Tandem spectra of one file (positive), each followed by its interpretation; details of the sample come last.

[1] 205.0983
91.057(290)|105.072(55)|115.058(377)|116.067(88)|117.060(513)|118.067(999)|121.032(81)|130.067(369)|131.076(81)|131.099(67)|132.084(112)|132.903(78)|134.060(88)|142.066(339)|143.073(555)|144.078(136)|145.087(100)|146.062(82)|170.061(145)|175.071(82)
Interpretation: C11H13N2O2+; most likely C11H12N2O2 as [M+H]+. No structure assigned. Likely class: Indoles and derivatives. Confidence 0.85. Observed at 107 s.
Assigned peaks: m/z 105.072 C8H9+ loss of C3H4N2O2 | m/z 118.067 C8H8N+ loss of C3H5NO2 | m/z 130.067 C9H8N+ loss of C2H5NO2 | m/z 134.060 C8H8NO+ loss of C3H5NO | m/z 142.066 C10H8N+ loss of CH5NO2 | m/z 170.061 C11H8NO+ loss of H2O + NH3

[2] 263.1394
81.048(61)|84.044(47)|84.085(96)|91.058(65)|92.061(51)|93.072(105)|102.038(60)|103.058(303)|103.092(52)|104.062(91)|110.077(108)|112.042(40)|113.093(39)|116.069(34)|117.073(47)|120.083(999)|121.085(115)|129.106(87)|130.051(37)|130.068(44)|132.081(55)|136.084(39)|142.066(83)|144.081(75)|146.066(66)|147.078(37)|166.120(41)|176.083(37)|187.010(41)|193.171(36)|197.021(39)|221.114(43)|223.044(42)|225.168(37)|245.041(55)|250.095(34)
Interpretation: C14H19N2O3+; most likely C14H18N2O3 as [M+H]+. No structure assigned. Likely class: Carboxylic acids and derivatives. Confidence 0.92. Observed at 175 s.
Assigned peaks: m/z 84.044 C4H6NO+ loss of C10H13NO2 | m/z 120.083 C8H10N+ loss of C6H9NO3 | m/z 132.081 C9H10N+ loss of C5H9NO3 | m/z 142.066 C10H8N+ loss of C4H11NO3 | m/z 144.081 C10H10N+ loss of C4H9NO3

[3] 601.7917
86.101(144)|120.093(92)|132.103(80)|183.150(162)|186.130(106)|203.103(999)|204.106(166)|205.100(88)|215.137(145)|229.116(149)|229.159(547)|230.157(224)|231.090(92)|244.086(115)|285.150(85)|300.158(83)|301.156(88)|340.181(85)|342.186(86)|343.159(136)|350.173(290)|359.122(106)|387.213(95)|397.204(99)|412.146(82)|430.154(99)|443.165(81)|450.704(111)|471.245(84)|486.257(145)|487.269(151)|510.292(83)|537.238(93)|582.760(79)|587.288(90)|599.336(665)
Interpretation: No confident match or formula. Observed at 201 s.

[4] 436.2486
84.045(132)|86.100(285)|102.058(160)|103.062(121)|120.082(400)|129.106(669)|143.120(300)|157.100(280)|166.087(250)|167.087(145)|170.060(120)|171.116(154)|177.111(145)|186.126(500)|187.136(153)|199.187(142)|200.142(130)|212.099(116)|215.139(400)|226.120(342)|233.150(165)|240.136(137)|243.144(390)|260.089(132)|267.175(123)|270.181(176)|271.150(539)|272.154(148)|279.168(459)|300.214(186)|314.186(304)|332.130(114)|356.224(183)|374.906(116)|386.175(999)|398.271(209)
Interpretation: Unknown. Observed at 236 s.

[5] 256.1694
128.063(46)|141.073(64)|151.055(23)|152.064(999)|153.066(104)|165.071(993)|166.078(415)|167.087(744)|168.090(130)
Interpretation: Ion formula C17H22NO+; adduct and structure open. Likely class: Benzene and substituted derivatives. Confidence 1.00. Observed at 267 s.
Assigned peaks: m/z 167.087 C13H11+ loss of C4H11NO

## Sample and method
Organism: Homo sapiens
Instrument: maXis
Material: sputum
Clinical group: cystic fibrosis
Method: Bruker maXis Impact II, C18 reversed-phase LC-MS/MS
Extract: ethyl acetate and methanol
Title: Longitudinal CF Sputum Samples
Repository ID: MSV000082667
